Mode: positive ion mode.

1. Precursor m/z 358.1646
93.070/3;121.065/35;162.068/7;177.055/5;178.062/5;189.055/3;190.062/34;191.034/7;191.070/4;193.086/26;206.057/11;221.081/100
Ion formula C20H24NO5+; adduct and structure open. Class: Cinnamic acids and derivatives. Confidence 1.00. It comes off at 410 s.
Peak assignments: m/z 121.065 C8H9O+ | m/z 177.055 C10H9O3+ | m/z 190.062 C11H10O3+• | m/z 191.034 C10H7O4+ | m/z 193.086 C11H13O3+ | m/z 206.057 C11H10O4+• | m/z 221.081 C12H13O4+

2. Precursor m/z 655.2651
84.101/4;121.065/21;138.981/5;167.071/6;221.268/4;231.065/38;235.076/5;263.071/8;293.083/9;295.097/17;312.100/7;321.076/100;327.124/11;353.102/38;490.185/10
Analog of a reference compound (COc1cc(C2c3c(cc(OC)c(O)c3OC)C=C(C(=O)NCCc3ccc(O)cc3)C2C(=O)NCCc2ccc(O)cc2)cc(OC)c1O); mass difference -30.0106, -CH2O. Formula C37H38N2O9, [M+H]+. Treat the relationship as a lead only. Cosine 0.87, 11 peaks. It comes off at 411 s.
Peak assignments: m/z 121.065 C8H9O+ | m/z 231.065 C13H11O4+ | m/z 295.097 C18H15O4+ | m/z 321.076 C19H13O5+ | m/z 327.124 C22H17NO2+• | m/z 353.102 C20H17O6+ | m/z 490.185 C28H28NO7+

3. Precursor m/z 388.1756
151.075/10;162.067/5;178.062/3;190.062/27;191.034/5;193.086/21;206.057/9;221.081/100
Ion formula C21H26NO6+; adduct and structure open. Class: Cinnamic acids and derivatives. Confidence 1.00. It comes off at 418 s.
Peak assignments: m/z 151.075 C9H11O2+ | m/z 190.062 C11H10O3+• | m/z 191.034 C10H7O4+ | m/z 193.086 C11H13O3+ | m/z 221.081 C12H13O4+

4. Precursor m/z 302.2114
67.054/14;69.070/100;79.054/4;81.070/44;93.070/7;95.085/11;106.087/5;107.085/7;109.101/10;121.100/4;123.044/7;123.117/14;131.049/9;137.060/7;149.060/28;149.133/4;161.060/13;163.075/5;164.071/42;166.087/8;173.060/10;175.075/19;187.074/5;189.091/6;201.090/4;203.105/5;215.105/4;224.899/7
C19H28NO2+; most likely C19H27NO2 as [M+H]+. No structure assigned. Confidence 0.94. It comes off at 419 s.
Structure candidates for C19H27NO2 [M+H]+, most likely first: CC(C)=CCCC(C)=CCC1NCCc2cc(O)c(O)cc21 (in silico), p=0.19 | none of these, p=0.81
Peak assignments: m/z 67.054 C5H7+ | m/z 69.070 C5H9+ | m/z 81.070 C6H9+ | m/z 93.070 C7H9+ | m/z 95.085 C7H11+ | m/z 106.087 C4H12NO2+ | m/z 107.085 C8H11+ | m/z 109.101 C8H13+ | m/z 121.100 C9H13+ | m/z 123.044 C7H7O2+ | m/z 123.117 C9H15+ | m/z 131.049 C9H7O+ | m/z 137.060 C8H9O2+ | m/z 149.060 C9H9O2+ | m/z 149.133 C11H17+ | m/z 161.060 C10H9O2+ | m/z 163.075 C10H11O2+ | m/z 164.071 C9H10NO2+ | m/z 173.060 C11H9O2+ | m/z 175.075 C11H11O2+ | m/z 187.074 C12H11O2+ | m/z 189.091 C12H13O2+ | m/z 201.090 C13H13O2+ | m/z 203.105 C13H15O2+

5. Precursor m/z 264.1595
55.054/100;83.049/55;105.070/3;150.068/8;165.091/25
Ion formula C15H22NO3+; adduct and structure open. Class: Benzene and substituted derivatives. Confidence 0.99. It comes off at 423 s.
Peak assignments: m/z 55.054 C4H7+ | m/z 83.049 C5H7O+ | m/z 165.091 C10H13O2+

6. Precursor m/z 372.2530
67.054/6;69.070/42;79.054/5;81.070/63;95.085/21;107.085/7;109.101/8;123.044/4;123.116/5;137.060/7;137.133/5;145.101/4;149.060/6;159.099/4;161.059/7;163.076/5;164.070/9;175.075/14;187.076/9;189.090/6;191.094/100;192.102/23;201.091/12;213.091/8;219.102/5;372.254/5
Ion formula probably C23H34NO3+. Confidence 0.82. It comes off at 431 s.
Peak assignments: m/z 67.054 C5H7+ | m/z 69.070 C5H9+ | m/z 79.054 C6H7+ | m/z 81.070 C6H9+ | m/z 95.085 C7H11+ | m/z 107.085 C8H11+ | m/z 109.101 C8H13+ | m/z 123.044 C7H7O2+ | m/z 123.116 C9H15+ | m/z 137.060 C8H9O2+ | m/z 137.133 C10H17+ | m/z 145.101 C11H13+ | m/z 149.060 C9H9O2+ | m/z 161.059 C10H9O2+ | m/z 163.076 C10H11O2+ | m/z 164.070 C9H10NO2+ | m/z 175.075 C11H11O2+ | m/z 187.076 C12H11O2+ | m/z 189.090 C12H13O2+ | m/z 191.094 C11H13NO2+• | m/z 192.102 C11H14NO2+ | m/z 201.091 C13H13O2+ | m/z 213.091 C14H13O2+ | m/z 372.254 precursor

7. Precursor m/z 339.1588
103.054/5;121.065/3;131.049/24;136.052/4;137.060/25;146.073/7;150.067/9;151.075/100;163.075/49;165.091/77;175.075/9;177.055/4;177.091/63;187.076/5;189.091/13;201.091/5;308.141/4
Ion formula C21H23O4+; adduct and structure open. Confidence 0.99. It comes off at 434 s.
Peak assignments: m/z 103.054 C8H7+ | m/z 131.049 C9H7O+ | m/z 137.060 C8H9O2+ | m/z 151.075 C9H11O2+ | m/z 163.075 C10H11O2+ | m/z 165.091 C10H13O2+ | m/z 175.075 C11H11O2+ | m/z 177.055 C10H9O3+ | m/z 177.091 C11H13O2+ | m/z 187.076 C12H11O2+ | m/z 189.091 C12H13O2+ | m/z 201.091 C13H13O2+

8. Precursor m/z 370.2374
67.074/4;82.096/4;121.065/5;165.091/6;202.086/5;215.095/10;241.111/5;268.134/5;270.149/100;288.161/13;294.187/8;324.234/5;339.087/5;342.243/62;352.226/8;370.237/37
Ion formula C23H32NO3+; adduct and structure open. Confidence 1.00. It comes off at 435 s.
Peak assignments: m/z 121.065 C8H9O+ | m/z 165.091 C10H13O2+ | m/z 202.086 C12H12NO2+ | m/z 270.149 C17H20NO2+ | m/z 342.243 C22H32NO2+ | m/z 352.226 C23H30NO2+ | m/z 370.237 precursor

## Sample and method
Species: Piper
Instrument: Orbitrap ID-X
Preparation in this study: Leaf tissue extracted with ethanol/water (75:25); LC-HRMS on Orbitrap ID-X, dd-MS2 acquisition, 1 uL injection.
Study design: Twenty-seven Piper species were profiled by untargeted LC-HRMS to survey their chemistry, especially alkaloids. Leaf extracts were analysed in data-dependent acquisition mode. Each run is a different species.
Extract: ethanol/water 75:25
Method: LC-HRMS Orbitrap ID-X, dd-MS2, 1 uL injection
Material: leaf
Project: Piper Plants LC-HRMS Screening
Keywords: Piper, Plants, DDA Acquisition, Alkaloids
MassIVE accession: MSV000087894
